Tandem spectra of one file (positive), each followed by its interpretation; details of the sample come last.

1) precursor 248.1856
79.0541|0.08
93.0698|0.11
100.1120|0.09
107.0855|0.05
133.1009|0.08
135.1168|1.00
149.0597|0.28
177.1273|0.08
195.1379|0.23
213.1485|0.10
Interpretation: Likely formula C12H22O4 ([M+NH4]+, ion C12H26NO4+). RT 243 s.
Peak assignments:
  m/z 79.0541 C6H7+ loss of C6H19NO4
  m/z 93.0698 C7H9+ loss of C5H17NO4
  m/z 107.0855 C8H11+ loss of C4H15NO4
  m/z 133.1009 C10H13+ loss of C2H13NO4
  m/z 135.1168 C10H15+ loss of C2H11NO4
  m/z 177.1273 C12H17O+ loss of H9NO3
  m/z 195.1379 C12H19O2+ loss of 2 H2O + NH3
  m/z 213.1485 C12H21O3+ loss of H2O + NH3

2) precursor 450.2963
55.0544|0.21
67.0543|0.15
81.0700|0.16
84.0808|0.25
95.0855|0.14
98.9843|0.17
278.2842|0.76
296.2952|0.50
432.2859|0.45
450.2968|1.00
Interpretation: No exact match. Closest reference: LPE O-18:2 ([M+H]+ 464.3136), shifted by -14.0157 (-CH2). So [M+H]+ of C22H44NO6P. Likely change: one CH2 fewer (demethylated form or lower homolog). The formula is firmer than the structure. RT 455 s.
Peak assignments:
  m/z 67.0543 C5H7+
  m/z 81.0700 C6H9+
  m/z 84.0808 C5H10N+
  m/z 95.0855 C7H11+
  m/z 98.9843 H4O4P+
  m/z 278.2842 C19H36N+ loss of C3H9O6P
  m/z 296.2952 C19H38NO+ loss of C3H7O5P
  m/z 432.2859 C22H43NO5P+ loss of H2O
  m/z 450.2968 precursor

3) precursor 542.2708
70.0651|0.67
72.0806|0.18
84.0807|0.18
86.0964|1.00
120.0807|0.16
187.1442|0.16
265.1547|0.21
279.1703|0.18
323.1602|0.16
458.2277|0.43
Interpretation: Likely formula C25H39N3O10 ([M+H]+, ion C25H40N3O10+). RT 240 s.
Candidates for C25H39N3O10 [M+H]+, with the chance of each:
  CCC(C)C(NC(=O)C(NCC(=O)C(O)C(O)C(O)CO)C(C)O)C(=O)NC(Cc1ccccc1)C(=O)O (in silico) 0.17
  not listed 0.83
Peak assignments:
  m/z 70.0651 C4H8N+
  m/z 72.0806 C4H10N+
  m/z 84.0807 C5H10N+
  m/z 86.0964 C5H12N+
  m/z 120.0807 C8H10N+
  m/z 187.1442 C9H19N2O2+
  m/z 265.1547 C14H21N2O3+
  m/z 279.1703 C15H23N2O3+
  m/z 323.1602 C16H23N2O5+
  m/z 458.2277 C24H32N3O6+ loss of CH8O4

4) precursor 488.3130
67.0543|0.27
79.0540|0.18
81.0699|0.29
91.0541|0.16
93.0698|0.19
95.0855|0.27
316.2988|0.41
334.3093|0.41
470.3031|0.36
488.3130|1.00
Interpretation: Likely formula C25H46NO6P ([M+H]+, ion C25H47NO6P+). RT 461 s.
Candidates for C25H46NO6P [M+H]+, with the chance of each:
  CCCCCC=CCC=CCC=CCC=CCCCCNCCOP(=O)(O)OCC(O)CO (in silico) 0.14
  CCCCCC=CCC=CCCCCCCCCC#COCC(O)COP(=O)(O)OCCN 0.06
  not listed 0.80
Peak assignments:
  m/z 67.0543 C5H7+
  m/z 79.0540 C6H7+
  m/z 81.0699 C6H9+
  m/z 91.0541 C7H7+
  m/z 93.0698 C7H9+
  m/z 95.0855 C7H11+
  m/z 316.2988 C22H38N+ loss of C3H9O6P
  m/z 334.3093 C22H40NO+ loss of C3H7O5P
  m/z 470.3031 C25H45NO5P+ loss of H2O
  m/z 488.3130 precursor

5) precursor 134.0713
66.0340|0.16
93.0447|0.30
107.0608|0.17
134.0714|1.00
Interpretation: The ion is C7H8N3+. RT 593 s.
Peak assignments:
  m/z 66.0340 C4H4N+ loss of C3H4N2
  m/z 93.0447 C5H5N2+ loss of C2H3N
  m/z 107.0608 C6H7N2+ loss of HCN
  m/z 134.0714 precursor

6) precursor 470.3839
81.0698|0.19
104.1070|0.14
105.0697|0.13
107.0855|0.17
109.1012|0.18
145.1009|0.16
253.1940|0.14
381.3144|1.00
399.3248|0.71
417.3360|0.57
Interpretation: The ion is C27H52NO5+. RT 381 s.
Peak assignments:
  m/z 81.0698 C6H9+
  m/z 105.0697 C8H9+
  m/z 107.0855 C8H11+
  m/z 109.1012 C8H13+
  m/z 145.1009 C11H13+
  m/z 253.1940 C19H25+
  m/z 381.3144 C27H41O+ loss of H11NO4
  m/z 399.3248 C27H43O2+ loss of H9NO3
  m/z 417.3360 C27H45O3+ loss of 2 H2O + NH3

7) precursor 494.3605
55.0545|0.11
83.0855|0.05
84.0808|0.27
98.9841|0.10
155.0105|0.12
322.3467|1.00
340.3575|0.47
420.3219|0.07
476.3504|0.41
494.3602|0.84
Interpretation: [M+H]+ of C25H52NO6P. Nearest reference: LPE O-20:1; the fit is partial. Double-bond position and branching are not determined. RT 534 s.
Peak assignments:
  m/z 84.0808 C5H10N+
  m/z 155.0105 C3H8O5P+
  m/z 322.3467 C22H44N+ loss of C3H9O6P
  m/z 340.3575 C22H46NO+ loss of C3H7O5P
  m/z 494.3602 precursor

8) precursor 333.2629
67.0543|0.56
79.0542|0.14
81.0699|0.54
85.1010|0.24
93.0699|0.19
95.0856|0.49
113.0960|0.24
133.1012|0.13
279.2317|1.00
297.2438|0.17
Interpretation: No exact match. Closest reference: FA 18:1;O2 ([M+H]+ 315.2530), shifted by +18.0106 (+H2O). That gives C18H37O5+. Suggests water added: a hydrated form, or a less dehydrated ion of the same compound. The scaffold is a hypothesis. RT 341 s.
Peak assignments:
  m/z 67.0543 C5H7+
  m/z 79.0542 C6H7+
  m/z 81.0699 C6H9+
  m/z 85.1010 C6H13+
  m/z 93.0699 C7H9+
  m/z 95.0856 C7H11+
  m/z 113.0960 C7H13O+
  m/z 133.1012 C10H13+
  m/z 279.2317 C18H31O2+ loss of 3 H2O

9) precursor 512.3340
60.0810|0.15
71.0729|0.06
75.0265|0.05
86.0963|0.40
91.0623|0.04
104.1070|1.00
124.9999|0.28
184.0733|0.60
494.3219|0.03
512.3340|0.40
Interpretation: Likely formula C24H50NO8P ([M+H]+, ion C24H51NO8P+). RT 425 s.
Peak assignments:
  m/z 60.0810 C3H10N+
  m/z 86.0963 C5H12N+
  m/z 104.1070 C5H14NO+
  m/z 124.9999 C2H6O4P+
  m/z 184.0733 C5H15NO4P+
  m/z 512.3340 precursor

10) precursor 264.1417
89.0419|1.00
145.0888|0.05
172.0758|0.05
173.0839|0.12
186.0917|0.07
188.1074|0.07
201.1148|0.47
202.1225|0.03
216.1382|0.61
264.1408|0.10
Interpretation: Best ion formula, uncertain: C15H22NOS+. RT 418 s.
Peak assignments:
  m/z 89.0419 C4H9S+ loss of C11H13NO
  m/z 172.0758 C11H10NO+ loss of C4H12S
  m/z 173.0839 C11H11NO+•
  m/z 186.0917 C12H12NO+ loss of C3H10S
  m/z 188.1074 C12H14NO+ loss of C3H8S
  m/z 201.1148 C13H15NO+•
  m/z 216.1382 C14H18NO+ loss of CH4S
  m/z 264.1408 precursor

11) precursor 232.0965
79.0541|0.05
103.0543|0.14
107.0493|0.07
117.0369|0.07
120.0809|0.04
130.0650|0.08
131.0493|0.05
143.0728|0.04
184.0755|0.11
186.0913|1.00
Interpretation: The ion is C13H14NO3+. RT 262 s.
Candidates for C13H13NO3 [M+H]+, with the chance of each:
  2-(furan-2-ylamino)-3-phenylpropanoic acid, O=C(O)C(Cc1ccccc1)Nc1ccco1 0.08
  O=C(O)C(Cc1ccccc1)N1CC=CC1=O (in silico) 0.04
  not listed 0.88
Peak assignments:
  m/z 79.0541 C6H7+ loss of C7H7NO3
  m/z 103.0543 C8H7+ loss of C5H7NO3
  m/z 107.0493 C7H7O+ loss of C6H7NO2
  m/z 120.0809 C8H10N+ loss of C5H4O3
  m/z 130.0650 C9H8N+ loss of C4H6O3
  m/z 131.0493 C9H7O+ loss of C4H7NO2
  m/z 184.0755 C12H10NO+ loss of CH4O2
  m/z 186.0913 C12H12NO+ loss of CH2O2

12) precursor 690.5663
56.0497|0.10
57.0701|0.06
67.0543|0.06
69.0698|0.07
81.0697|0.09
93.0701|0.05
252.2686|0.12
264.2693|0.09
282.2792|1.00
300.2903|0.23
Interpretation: Formula only (level 4): ion C42H76NO6+; adduct uncertain. RT 393 s.
Peak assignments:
  m/z 57.0701 C4H9+
  m/z 67.0543 C5H7+
  m/z 69.0698 C5H9+
  m/z 81.0697 C6H9+
  m/z 93.0701 C7H9+
  m/z 252.2686 C17H34N+
  m/z 264.2693 C18H34N+
  m/z 282.2792 C18H36NO+
  m/z 300.2903 C18H38NO2+

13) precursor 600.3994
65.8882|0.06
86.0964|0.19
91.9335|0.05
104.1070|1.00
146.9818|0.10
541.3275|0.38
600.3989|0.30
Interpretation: Likely formula C30H60NO7P ([M+Na]+, ion C30H60NNaO7P+). RT 530 s.
Peak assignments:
  m/z 86.0964 C5H12N+
  m/z 104.1070 C5H14NO+
  m/z 146.9818 C2H5NaO4P+
  m/z 541.3275 C27H51NaO7P+ loss of C3H9N
  m/z 600.3989 precursor

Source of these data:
Species: Mus musculus
Mass spectrometer: Q Exactive
Sample: material: cecum; extract: 70% methanol
Title: BAAT knockout mouse metabolome
Tags: Mouse, bile acid, BAAT
